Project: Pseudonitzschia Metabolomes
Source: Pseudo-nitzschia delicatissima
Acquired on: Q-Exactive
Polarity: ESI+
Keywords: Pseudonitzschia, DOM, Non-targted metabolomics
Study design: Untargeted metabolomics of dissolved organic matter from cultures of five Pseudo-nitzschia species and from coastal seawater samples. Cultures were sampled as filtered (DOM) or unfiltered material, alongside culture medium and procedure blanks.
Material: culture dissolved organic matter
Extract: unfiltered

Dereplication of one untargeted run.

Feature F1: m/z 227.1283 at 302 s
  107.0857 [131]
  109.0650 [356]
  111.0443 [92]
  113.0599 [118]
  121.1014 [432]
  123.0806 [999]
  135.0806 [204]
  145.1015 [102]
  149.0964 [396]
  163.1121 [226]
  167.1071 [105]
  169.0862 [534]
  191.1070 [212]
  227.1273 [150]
The ion is C12H19O4+.
Peak assignments: 107.0857 C8H11+; 109.0650 C7H9O+; 111.0443 C6H7O2+; 113.0599 C6H9O2+; 121.1014 C9H13+; 123.0806 C8H11O+; 135.0806 C9H11O+; 145.1015 C11H13+; 149.0964 C10H13O+; 163.1121 C11H15O+; 167.1071 C10H15O2+; 169.0862 C9H13O3+; 191.1070 C12H15O2+; 227.1273 precursor

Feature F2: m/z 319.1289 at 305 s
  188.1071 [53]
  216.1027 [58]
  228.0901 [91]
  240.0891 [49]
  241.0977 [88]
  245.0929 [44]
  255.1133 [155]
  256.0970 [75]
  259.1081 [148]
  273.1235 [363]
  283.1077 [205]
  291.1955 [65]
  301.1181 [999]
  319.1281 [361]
Ion C16H19N2O5+, likely [M+H]+ of C16H18N2O5; structure open.
Peak assignments: 188.1071 C12H14NO+; 216.1027 C13H14NO2+; 241.0977 C14H13N2O2+; 245.0929 C13H13N2O3+; 255.1133 C15H15N2O2+; 256.0970 C15H14NO3+; 259.1081 C14H15N2O3+; 273.1235 C15H17N2O3+; 283.1077 C16H15N2O3+; 301.1181 C16H17N2O4+; 319.1281 precursor

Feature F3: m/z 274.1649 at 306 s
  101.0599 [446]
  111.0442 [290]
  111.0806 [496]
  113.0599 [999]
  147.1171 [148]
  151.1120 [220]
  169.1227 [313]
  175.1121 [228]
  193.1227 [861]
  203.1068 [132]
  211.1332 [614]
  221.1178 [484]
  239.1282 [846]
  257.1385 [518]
Ion C13H24NO5+, likely [M+NH4]+ of C13H20O5; structure open.
Candidates for C13H20O5 [M+NH4]+, with the chance of each: 37% CC1CC(C)(C2OC(=O)C(C)C(O)C2C)OC1=O; 8% CC(=O)C1(C)CC2(O)CC(C)(C(C)=O)OC2(C)O1; 55% something else
Peak assignments: 101.0599 C5H9O2+; 111.0442 C6H7O2+; 111.0806 C7H11O+; 113.0599 C6H9O2+; 147.1171 C11H15+; 151.1120 C10H15O+; 169.1227 C10H17O2+; 175.1121 C12H15O+; 193.1227 C12H17O2+; 203.1068 C13H15O2+; 211.1332 C12H19O3+; 221.1178 C13H17O3+; 239.1282 C13H19O4+; 257.1385 C13H21O5+

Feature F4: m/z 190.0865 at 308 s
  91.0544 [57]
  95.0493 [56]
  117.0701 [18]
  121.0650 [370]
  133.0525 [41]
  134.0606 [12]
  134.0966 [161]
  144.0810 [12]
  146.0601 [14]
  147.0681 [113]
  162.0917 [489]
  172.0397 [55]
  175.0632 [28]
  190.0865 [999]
The ion is C11H12NO2+.
Peak assignments: 91.0544 C7H7+; 95.0493 C6H7O+; 121.0650 C8H9O+; 134.0966 C9H12N+; 147.0681 C9H9NO+•; 162.0917 C10H12NO+; 190.0865 precursor

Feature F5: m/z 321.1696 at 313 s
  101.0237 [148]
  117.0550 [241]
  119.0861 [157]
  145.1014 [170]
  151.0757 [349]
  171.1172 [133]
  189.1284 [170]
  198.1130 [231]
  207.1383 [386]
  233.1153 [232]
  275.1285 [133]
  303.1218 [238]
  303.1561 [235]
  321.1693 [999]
The ion is C18H25O5+.
Peak assignments: 101.0237 C4H5O3+; 117.0550 C5H9O3+; 119.0861 C9H11+; 145.1014 C11H13+; 151.0757 C9H11O2+; 171.1172 C13H15+; 189.1284 C13H17O+; 207.1383 C13H19O2+; 275.1285 C16H19O4+; 321.1693 precursor

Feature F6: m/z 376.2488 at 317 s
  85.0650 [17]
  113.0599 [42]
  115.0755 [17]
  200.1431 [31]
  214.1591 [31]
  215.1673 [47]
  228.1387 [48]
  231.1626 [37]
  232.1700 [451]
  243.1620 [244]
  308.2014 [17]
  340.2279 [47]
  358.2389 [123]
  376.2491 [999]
The ion is C22H34NO4+.
Peak assignments: 113.0599 C6H9O2+; 200.1431 C14H18N+; 214.1591 C15H20N+; 215.1673 C15H21N+•; 228.1387 C15H18NO+; 232.1700 C15H22NO+; 243.1620 C16H21NO+•; 340.2279 C22H30NO2+; 358.2389 C22H32NO3+; 376.2491 precursor

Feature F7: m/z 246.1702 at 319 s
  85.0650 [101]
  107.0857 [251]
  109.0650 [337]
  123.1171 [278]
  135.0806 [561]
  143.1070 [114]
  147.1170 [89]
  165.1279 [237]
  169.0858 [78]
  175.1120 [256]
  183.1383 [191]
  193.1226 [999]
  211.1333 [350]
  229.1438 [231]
The ion is C12H24NO4+.
Peak assignments: 85.0650 C5H9O+; 107.0857 C8H11+; 109.0650 C7H9O+; 123.1171 C9H15+; 135.0806 C9H11O+; 143.1070 C8H15O2+; 147.1170 C11H15+; 165.1279 C11H17O+; 169.0858 C9H13O3+; 175.1120 C12H15O+; 183.1383 C11H19O2+; 193.1226 C12H17O2+; 211.1333 C12H19O3+; 229.1438 C12H21O4+

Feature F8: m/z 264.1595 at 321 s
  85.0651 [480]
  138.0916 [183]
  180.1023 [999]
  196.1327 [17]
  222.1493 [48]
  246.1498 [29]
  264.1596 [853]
The ion is C15H22NO3+.
Peak assignments: 85.0651 C5H9O+; 138.0916 C8H12NO+; 180.1023 C10H14NO2+; 222.1493 C13H20NO2+; 264.1596 precursor

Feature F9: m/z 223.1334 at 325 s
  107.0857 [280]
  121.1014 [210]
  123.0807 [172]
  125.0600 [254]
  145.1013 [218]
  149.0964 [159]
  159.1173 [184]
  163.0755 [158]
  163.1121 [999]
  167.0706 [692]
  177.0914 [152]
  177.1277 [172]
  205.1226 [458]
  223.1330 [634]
The ion is C13H19O3+.
Peak assignments: 107.0857 C8H11+; 121.1014 C9H13+; 123.0807 C8H11O+; 125.0600 C7H9O2+; 145.1013 C11H13+; 149.0964 C10H13O+; 159.1173 C12H15+; 163.0755 C10H11O2+; 163.1121 C11H15O+; 167.0706 C9H11O3+; 177.0914 C11H13O2+; 177.1277 C12H17O+; 205.1226 C13H17O2+; 223.1330 precursor

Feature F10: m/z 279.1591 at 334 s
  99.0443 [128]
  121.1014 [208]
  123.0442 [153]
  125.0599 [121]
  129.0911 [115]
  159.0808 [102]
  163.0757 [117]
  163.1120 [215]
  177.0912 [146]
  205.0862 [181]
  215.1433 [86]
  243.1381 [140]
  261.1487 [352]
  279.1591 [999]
The ion is C16H23O4+.
Peak assignments: 99.0443 C5H7O2+; 121.1014 C9H13+; 123.0442 C7H7O2+; 125.0599 C7H9O2+; 129.0911 C7H13O2+; 159.0808 C11H11O+; 163.0757 C10H11O2+; 163.1120 C11H15O+; 177.0912 C11H13O2+; 205.0862 C12H13O3+; 215.1433 C15H19O+; 243.1381 C16H19O2+; 261.1487 C16H21O3+; 279.1591 precursor

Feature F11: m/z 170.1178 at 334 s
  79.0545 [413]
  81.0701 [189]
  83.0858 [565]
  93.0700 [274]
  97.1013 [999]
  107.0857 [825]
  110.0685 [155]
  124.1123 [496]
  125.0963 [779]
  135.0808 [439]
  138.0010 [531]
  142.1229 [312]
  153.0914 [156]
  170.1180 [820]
The ion is C9H16NO2+. Possibly formed in the source.
Peak assignments: 79.0545 C6H7+; 81.0701 C6H9+; 83.0858 C6H11+; 93.0700 C7H9+; 97.1013 C7H13+; 107.0857 C8H11+; 124.1123 C8H14N+; 125.0963 C8H13O+; 135.0808 C9H11O+; 142.1229 C8H16NO+; 153.0914 C9H13O2+; 170.1180 precursor

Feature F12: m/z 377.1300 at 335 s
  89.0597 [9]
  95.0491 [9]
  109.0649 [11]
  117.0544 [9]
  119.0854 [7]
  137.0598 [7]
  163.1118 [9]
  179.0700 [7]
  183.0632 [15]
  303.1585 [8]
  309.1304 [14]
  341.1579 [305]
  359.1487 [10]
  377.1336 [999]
No annotation.

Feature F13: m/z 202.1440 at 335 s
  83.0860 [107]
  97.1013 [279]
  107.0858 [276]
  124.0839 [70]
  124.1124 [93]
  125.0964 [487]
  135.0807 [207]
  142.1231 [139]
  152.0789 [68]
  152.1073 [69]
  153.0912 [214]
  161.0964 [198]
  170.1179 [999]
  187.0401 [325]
Ion C10H20NO3+, likely [M+H]+ of C10H19NO3; structure open. Likely class: Fatty Acyls.
Candidates for C10H19NO3 [M+H]+, with the chance of each: 42% methyl 9-amino-9-oxononanoate, COC(=O)CCCCCCCC(N)=O; 3% 10-amino-10-oxodecanoic acid, NC(=O)CCCCCCCCC(=O)O; 3% 8-amino-3,6-dimethyl-8-oxooctanoic acid, CC(CCC(C)CC(=O)O)CC(N)=O; 52% something else
Peak assignments: 83.0860 C6H11+; 97.1013 C7H13+; 107.0858 C8H11+; 124.1124 C8H14N+; 125.0964 C8H13O+; 135.0807 C9H11O+; 142.1231 C8H16NO+; 152.1073 C9H14NO+; 153.0912 C9H13O2+; 170.1179 C9H16NO2+

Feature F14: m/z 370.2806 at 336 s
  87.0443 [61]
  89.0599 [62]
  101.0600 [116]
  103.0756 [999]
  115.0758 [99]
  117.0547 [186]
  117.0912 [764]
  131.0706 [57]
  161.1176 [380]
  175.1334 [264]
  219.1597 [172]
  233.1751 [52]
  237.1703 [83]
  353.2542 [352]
Ion C17H40NO7+, likely [M+NH4]+ of C17H36O7; structure open. Likely class: Organooxygen compounds.
Candidates for C17H36O7 [M+NH4]+, with the chance of each: 7% CC(O)COC(C)COC(C)COC(C)COC(C)COCCO (in silico); 3% OCCCOCCCOCCCOCCCOCCOCCCO (in silico); 90% something else
Peak assignments: 87.0443 C4H7O2+; 89.0599 C4H9O2+; 101.0600 C5H9O2+; 103.0756 C5H11O2+; 115.0758 C6H11O2+; 117.0547 C5H9O3+; 117.0912 C6H13O2+; 131.0706 C6H11O3+; 161.1176 C8H17O3+; 175.1334 C9H19O3+; 237.1703 C11H25O5+; 353.2542 C17H37O7+

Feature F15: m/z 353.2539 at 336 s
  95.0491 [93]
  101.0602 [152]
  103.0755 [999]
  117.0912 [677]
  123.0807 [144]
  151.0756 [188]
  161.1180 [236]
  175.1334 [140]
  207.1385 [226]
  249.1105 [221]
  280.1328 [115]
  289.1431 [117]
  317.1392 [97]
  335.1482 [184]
Ion C17H37O7+, likely [M+H]+ of C17H36O7; structure open.
Peak assignments: 95.0491 C6H7O+; 101.0602 C5H9O2+; 103.0755 C5H11O2+; 117.0912 C6H13O2+; 123.0807 C8H11O+; 151.0756 C9H11O2+; 161.1180 C8H17O3+; 175.1334 C9H19O3+

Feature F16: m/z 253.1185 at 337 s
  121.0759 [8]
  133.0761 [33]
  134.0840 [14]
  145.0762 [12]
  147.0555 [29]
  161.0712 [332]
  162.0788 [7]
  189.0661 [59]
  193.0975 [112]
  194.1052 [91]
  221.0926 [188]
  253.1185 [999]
Ion C12H17N2O4+, likely [M+H]+ of C12H16N2O4; structure open.
Candidates for C12H16N2O4 [M+H]+, with the chance of each: 11% methyl 3-[5-(3-methoxy-3-oxopropyl)pyrazin-2-yl]propanoate, COC(=O)CCc1cnc(CCC(=O)OC)cn1; 89% something else
Peak assignments: 133.0761 C8H9N2+; 147.0555 C8H7N2O+; 161.0712 C9H9N2O+; 189.0661 C10H9N2O2+; 193.0975 C10H13N2O2+; 194.1052 C10H14N2O2+•; 221.0926 C11H13N2O3+; 253.1185 precursor

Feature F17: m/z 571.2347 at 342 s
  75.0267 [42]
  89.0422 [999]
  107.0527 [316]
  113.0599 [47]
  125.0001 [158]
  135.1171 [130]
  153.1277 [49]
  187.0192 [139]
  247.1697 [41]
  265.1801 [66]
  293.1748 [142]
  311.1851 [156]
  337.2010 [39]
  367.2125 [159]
No annotation.

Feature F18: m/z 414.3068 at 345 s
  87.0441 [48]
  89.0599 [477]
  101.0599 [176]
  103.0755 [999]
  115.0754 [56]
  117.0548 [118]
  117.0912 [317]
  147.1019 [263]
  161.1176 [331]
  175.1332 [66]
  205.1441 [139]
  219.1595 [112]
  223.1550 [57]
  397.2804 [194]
Ion C19H44NO8+, likely [M+NH4]+ of C19H40O8; structure open. Likely class: Organooxygen compounds.
Peak assignments: 87.0441 C4H7O2+; 89.0599 C4H9O2+; 101.0599 C5H9O2+; 103.0755 C5H11O2+; 115.0754 C6H11O2+; 117.0548 C5H9O3+; 117.0912 C6H13O2+; 147.1019 C7H15O3+; 161.1176 C8H17O3+; 175.1332 C9H19O3+; 205.1441 C10H21O4+; 219.1595 C11H23O4+; 223.1550 C10H23O5+; 397.2804 C19H41O8+

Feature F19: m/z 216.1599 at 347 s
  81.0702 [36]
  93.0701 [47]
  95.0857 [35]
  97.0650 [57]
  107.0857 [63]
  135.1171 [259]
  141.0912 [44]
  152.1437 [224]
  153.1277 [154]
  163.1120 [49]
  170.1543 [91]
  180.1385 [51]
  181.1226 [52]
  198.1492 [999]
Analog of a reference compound (CCCC(C)CC(CN)CC(=O)O); mass difference +27.9949, +CO. That gives C11H21NO3 ([M+H]+). The formula is firmer than the structure.
Peak assignments: 81.0702 C6H9+; 93.0701 C7H9+; 95.0857 C7H11+; 97.0650 C6H9O+; 107.0857 C8H11+; 135.1171 C10H15+; 152.1437 C10H18N+; 153.1277 C10H17O+; 163.1120 C11H15O+; 170.1543 C10H20NO+; 180.1385 C11H18NO+; 181.1226 C11H17O2+; 198.1492 C11H20NO2+

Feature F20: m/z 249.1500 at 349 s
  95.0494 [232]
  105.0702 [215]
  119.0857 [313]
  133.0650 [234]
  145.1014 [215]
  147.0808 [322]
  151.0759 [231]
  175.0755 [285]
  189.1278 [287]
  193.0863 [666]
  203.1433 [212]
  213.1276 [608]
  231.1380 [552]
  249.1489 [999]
Ion C15H21O3+, likely [M+H]+ of C15H20O3; structure open.
Peak assignments: 95.0494 C6H7O+; 105.0702 C8H9+; 119.0857 C9H11+; 133.0650 C9H9O+; 145.1014 C11H13+; 147.0808 C10H11O+; 151.0759 C9H11O2+; 175.0755 C11H11O2+; 189.1278 C13H17O+; 193.0863 C11H13O3+; 203.1433 C14H19O+; 213.1276 C15H17O+; 231.1380 C15H19O2+; 249.1489 precursor

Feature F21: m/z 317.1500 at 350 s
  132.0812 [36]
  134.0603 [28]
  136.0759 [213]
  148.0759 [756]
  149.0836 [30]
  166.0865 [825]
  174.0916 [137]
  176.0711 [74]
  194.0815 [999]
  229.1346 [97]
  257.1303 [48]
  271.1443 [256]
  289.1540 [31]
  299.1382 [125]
Ion C17H21N2O4+, likely [M+H]+ of C17H20N2O4; structure open.
Candidates for C17H20N2O4 [M+H]+, with the chance of each: 13% Cc1c(C=O)[nH]c(Cc2[nH]c(C=O)c(C)c2CCC(=O)O)c1C (in silico); 3% Cc1c(C=O)[nH]c(Cc2[nH]c(C=O)c(CCC(=O)O)c2C)c1C (in silico); 84% something else
Peak assignments: 136.0759 C8H10NO+; 148.0759 C9H10NO+; 166.0865 C9H12NO2+; 174.0916 C11H12NO+; 176.0711 C10H10NO2+; 194.0815 C10H12NO3+; 229.1346 C14H17N2O+; 271.1443 C16H19N2O2+

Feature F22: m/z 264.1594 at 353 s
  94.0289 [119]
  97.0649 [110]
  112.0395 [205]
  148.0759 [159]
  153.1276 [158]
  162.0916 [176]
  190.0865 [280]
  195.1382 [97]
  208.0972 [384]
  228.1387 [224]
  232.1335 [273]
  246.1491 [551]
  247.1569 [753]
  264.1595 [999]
The ion is C15H22NO3+.
Peak assignments: 94.0289 C5H4NO+; 97.0649 C6H9O+; 112.0395 C5H6NO2+; 148.0759 C9H10NO+; 153.1276 C10H17O+; 162.0916 C10H12NO+; 190.0865 C11H12NO2+; 195.1382 C12H19O2+; 208.0972 C11H14NO3+; 228.1387 C15H18NO+; 232.1335 C14H18NO2+; 246.1491 C15H20NO2+; 247.1569 C15H21NO2+•; 264.1595 precursor

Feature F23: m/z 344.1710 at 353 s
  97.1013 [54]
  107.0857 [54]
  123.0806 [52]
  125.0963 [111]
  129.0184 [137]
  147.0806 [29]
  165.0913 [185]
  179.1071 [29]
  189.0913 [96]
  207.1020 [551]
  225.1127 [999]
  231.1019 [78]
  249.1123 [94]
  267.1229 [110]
Ion C16H26NO7+, likely [M+NH4]+ of C16H22O7; structure open.
Peak assignments: 97.1013 C7H13+; 107.0857 C8H11+; 123.0806 C8H11O+; 125.0963 C8H13O+; 129.0184 C5H5O4+; 165.0913 C10H13O2+; 189.0913 C12H13O2+; 207.1020 C12H15O3+; 225.1127 C12H17O4+; 231.1019 C14H15O3+; 249.1123 C14H17O4+; 267.1229 C14H19O5+

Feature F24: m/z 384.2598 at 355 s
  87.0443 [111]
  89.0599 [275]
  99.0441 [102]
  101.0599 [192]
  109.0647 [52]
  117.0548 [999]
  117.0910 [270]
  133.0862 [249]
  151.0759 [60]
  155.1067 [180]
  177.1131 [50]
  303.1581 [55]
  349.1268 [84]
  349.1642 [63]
Ion C17H38NO8+, likely [M+NH4]+ of C17H34O8; structure open.
Peak assignments: 87.0443 C4H7O2+; 89.0599 C4H9O2+; 99.0441 C5H7O2+; 101.0599 C5H9O2+; 109.0647 C7H9O+; 117.0548 C5H9O3+; 117.0910 C6H13O2+; 133.0862 C6H13O3+; 151.0759 C9H11O2+; 155.1067 C9H15O2+; 177.1131 C8H17O4+

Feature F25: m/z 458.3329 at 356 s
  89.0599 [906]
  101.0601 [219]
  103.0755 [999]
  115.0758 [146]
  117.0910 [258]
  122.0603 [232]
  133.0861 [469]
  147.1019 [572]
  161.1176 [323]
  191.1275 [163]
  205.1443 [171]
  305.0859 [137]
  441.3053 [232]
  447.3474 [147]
The ion is C21H48NO9+. Likely class: Organooxygen compounds.
Peak assignments: 89.0599 C4H9O2+; 101.0601 C5H9O2+; 103.0755 C5H11O2+; 115.0758 C6H11O2+; 117.0910 C6H13O2+; 133.0861 C6H13O3+; 147.1019 C7H15O3+; 161.1176 C8H17O3+; 191.1275 C9H19O4+; 205.1443 C10H21O4+; 441.3053 C21H45O9+

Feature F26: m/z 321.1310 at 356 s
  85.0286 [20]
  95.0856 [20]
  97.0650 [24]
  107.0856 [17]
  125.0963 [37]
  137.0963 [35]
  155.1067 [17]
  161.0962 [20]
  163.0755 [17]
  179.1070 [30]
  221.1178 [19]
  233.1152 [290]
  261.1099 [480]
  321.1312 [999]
Ion C15H22NaO6+, likely [M+Na]+ of C15H22O6; structure open.
Peak assignments: 85.0286 C4H5O2+; 95.0856 C7H11+; 97.0650 C6H9O+; 125.0963 C8H13O+; 137.0963 C9H13O+; 161.0962 C11H13O+; 179.1070 C11H15O2+; 233.1152 C12H18NaO3+; 261.1099 C13H18NaO4+; 321.1312 precursor

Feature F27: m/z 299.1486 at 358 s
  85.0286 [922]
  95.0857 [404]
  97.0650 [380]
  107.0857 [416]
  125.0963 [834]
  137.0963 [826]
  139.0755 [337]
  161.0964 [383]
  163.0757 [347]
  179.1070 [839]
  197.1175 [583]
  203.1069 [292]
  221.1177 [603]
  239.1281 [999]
Ion C15H23O6+, likely [M+H]+ of C15H22O6; structure open.
Peak assignments: 85.0286 C4H5O2+; 95.0857 C7H11+; 97.0650 C6H9O+; 107.0857 C8H11+; 125.0963 C8H13O+; 137.0963 C9H13O+; 139.0755 C8H11O2+; 161.0964 C11H13O+; 163.0757 C10H11O2+; 179.1070 C11H15O2+; 197.1175 C11H17O3+; 203.1069 C13H15O2+; 221.1177 C13H17O3+; 239.1281 C13H19O4+

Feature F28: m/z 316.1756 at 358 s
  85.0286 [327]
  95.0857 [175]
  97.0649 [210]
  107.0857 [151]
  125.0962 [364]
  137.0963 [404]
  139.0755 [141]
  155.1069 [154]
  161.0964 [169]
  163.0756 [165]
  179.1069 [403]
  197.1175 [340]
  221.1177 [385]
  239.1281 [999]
Ion C15H26NO6+, likely [M+NH4]+ of C15H22O6; structure open.
Peak assignments: 85.0286 C4H5O2+; 95.0857 C7H11+; 97.0649 C6H9O+; 107.0857 C8H11+; 125.0962 C8H13O+; 137.0963 C9H13O+; 139.0755 C8H11O2+; 155.1069 C9H15O2+; 161.0964 C11H13O+; 163.0756 C10H11O2+; 179.1069 C11H15O2+; 197.1175 C11H17O3+; 221.1177 C13H17O3+; 239.1281 C13H19O4+

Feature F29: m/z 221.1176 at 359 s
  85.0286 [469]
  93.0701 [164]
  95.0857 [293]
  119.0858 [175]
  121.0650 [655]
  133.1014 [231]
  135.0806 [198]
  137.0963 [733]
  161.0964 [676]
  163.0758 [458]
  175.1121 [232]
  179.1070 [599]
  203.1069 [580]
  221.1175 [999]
The ion is C13H17O3+. Possibly an in-source product of F27.
Peak assignments: 85.0286 C4H5O2+; 93.0701 C7H9+; 95.0857 C7H11+; 119.0858 C9H11+; 121.0650 C8H9O+; 133.1014 C10H13+; 135.0806 C9H11O+; 137.0963 C9H13O+; 161.0964 C11H13O+; 163.0758 C10H11O2+; 175.1121 C12H15O+; 179.1070 C11H15O2+; 203.1069 C13H15O2+; 221.1175 precursor

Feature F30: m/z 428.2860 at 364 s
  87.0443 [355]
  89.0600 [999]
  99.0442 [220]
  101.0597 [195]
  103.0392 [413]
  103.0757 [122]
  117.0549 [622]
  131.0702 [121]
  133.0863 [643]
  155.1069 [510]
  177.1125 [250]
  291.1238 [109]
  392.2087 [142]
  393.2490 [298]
Ion C19H42NO9+, likely [M+NH4]+ of C19H38O9; structure open.
Peak assignments: 87.0443 C4H7O2+; 89.0600 C4H9O2+; 99.0442 C5H7O2+; 101.0597 C5H9O2+; 103.0392 C4H7O3+; 103.0757 C5H11O2+; 117.0549 C5H9O3+; 131.0702 C6H11O3+; 133.0863 C6H13O3+; 155.1069 C9H15O2+; 177.1125 C8H17O4+; 393.2490 C19H37O8+

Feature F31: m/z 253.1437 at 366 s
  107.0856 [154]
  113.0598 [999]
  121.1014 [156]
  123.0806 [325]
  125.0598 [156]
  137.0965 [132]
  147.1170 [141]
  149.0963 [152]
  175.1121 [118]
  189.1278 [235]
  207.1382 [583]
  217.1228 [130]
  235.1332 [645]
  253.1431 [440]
The ion is C14H21O4+.
Peak assignments: 107.0856 C8H11+; 113.0598 C6H9O2+; 121.1014 C9H13+; 123.0806 C8H11O+; 125.0598 C7H9O2+; 137.0965 C9H13O+; 147.1170 C11H15+; 149.0963 C10H13O+; 175.1121 C12H15O+; 189.1278 C13H17O+; 207.1382 C13H19O2+; 217.1228 C14H17O2+; 235.1332 C14H19O3+; 253.1431 precursor

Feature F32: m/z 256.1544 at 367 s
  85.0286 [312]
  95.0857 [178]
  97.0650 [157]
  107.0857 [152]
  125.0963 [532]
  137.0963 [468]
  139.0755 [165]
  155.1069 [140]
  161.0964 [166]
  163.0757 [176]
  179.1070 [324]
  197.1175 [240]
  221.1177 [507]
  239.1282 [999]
Ion C13H22NO4+, likely [M+NH4]+ of C13H18O4; structure open.
Peak assignments: 85.0286 C4H5O2+; 95.0857 C7H11+; 97.0650 C6H9O+; 107.0857 C8H11+; 125.0963 C8H13O+; 137.0963 C9H13O+; 139.0755 C8H11O2+; 155.1069 C9H15O2+; 161.0964 C11H13O+; 163.0757 C10H11O2+; 179.1070 C11H15O2+; 197.1175 C11H17O3+; 221.1177 C13H17O3+; 239.1282 C13H19O4+

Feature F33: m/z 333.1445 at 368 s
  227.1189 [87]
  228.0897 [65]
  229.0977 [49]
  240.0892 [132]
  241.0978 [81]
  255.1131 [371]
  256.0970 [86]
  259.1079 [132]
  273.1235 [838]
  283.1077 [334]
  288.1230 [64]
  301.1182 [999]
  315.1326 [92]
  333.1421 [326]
Ion C17H21N2O5+, likely [M+H]+ of C17H20N2O5; structure open.
Peak assignments: 227.1189 C14H15N2O+; 229.0977 C13H13N2O2+; 240.0892 C14H12N2O2+•; 241.0978 C14H13N2O2+; 255.1131 C15H15N2O2+; 256.0970 C15H14NO3+; 259.1079 C14H15N2O3+; 273.1235 C15H17N2O3+; 283.1077 C16H15N2O3+; 288.1230 C16H18NO4+; 301.1182 C16H17N2O4+; 333.1421 precursor
